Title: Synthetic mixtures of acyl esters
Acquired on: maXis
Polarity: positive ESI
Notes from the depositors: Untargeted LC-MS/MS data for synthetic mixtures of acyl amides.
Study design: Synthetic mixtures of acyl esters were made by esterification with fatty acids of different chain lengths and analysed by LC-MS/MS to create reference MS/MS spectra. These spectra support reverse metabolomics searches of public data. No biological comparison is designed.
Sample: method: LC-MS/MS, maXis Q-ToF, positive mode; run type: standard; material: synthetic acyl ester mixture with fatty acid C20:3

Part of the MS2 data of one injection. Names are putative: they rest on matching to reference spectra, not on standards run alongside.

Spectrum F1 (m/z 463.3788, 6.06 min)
145.101 21
147.117 15
149.096 8 C10H13O+
149.132 20
151.148 17 C11H19+
157.122 19 C9H17O2+
159.117 21 C12H15+
161.132 12
163.148 20
165.163 10 C12H21+
173.132 23 C13H17+
175.148 14 C13H19+
177.163 19 C13H21+
187.149 15
189.162 8
191.144 9
191.178 14
195.138 8 C12H19O2+
201.163 12 C15H21+
209.154 13 C13H21O2+
215.178 7 C16H23+
223.168 12 C14H23O2+
271.242 34 C20H31+
272.245 10
289.253 100
290.255 21
307.263 66 C20H35O2+
308.267 16
Interpretation: [M+H]+ of *OC(CCCCCC)CC(=O)O with * = one 20:3 acyl chain, C29H50O4; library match, given at the level the spectrum supports.

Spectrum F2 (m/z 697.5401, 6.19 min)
145.100 2
147.117 3
159.115 3
173.131 2
195.137 2 C12H19O2+
199.146 2
205.158 2 C14H21O+
209.152 2
213.162 3
227.141 3
227.179 2 C17H23+
245.153 8 C16H21O2+
247.169 3 C16H23O2+
259.168 3
261.185 2 C17H25O2+
273.183 2 C18H25O2+
303.231 2 C20H31O2+
307.263 18 C20H35O2+
308.266 4
319.240 3 C24H31+
335.237 2 C24H31O+
337.251 5 C24H33O+
353.247 10 C24H33O2+
354.251 2
355.263 100 C24H35O2+
356.266 24
357.269 4
373.272 5 C24H37O3+
Interpretation: [M+H]+ of *OC1CCC2(C)C(C1)CC(O)C1C2CC(O)C2(C)C(C(C)CCC(=O)O)CCC12 with * = one 20:3 acyl chain, C44H72O6; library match, given at the level the spectrum supports.

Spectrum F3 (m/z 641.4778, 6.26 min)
145.100 13
147.115 12
159.116 11 C12H15+
165.126 12
179.108 12
201.127 37 C14H17O+
205.122 30 C13H17O2+
219.138 100 C14H19O2+
221.115 30
261.145 15
271.204 25 C19H27O+
275.199 13
289.216 15 C19H29O2+
299.200 27 C20H27O2+
303.232 24 C20H31O2+
307.228 12
317.211 74 C20H29O3+
318.214 13
333.276 89
334.281 13
335.221 25 C20H31O4+
357.204 15 C22H29O4+
375.214 23
565.386 23
566.392 11
625.443 22 C39H61O6+ loss of CH4
638.450 13
639.462 11
Interpretation: Composition C40H65O6+; not identified further. Estimated probability 0.94.
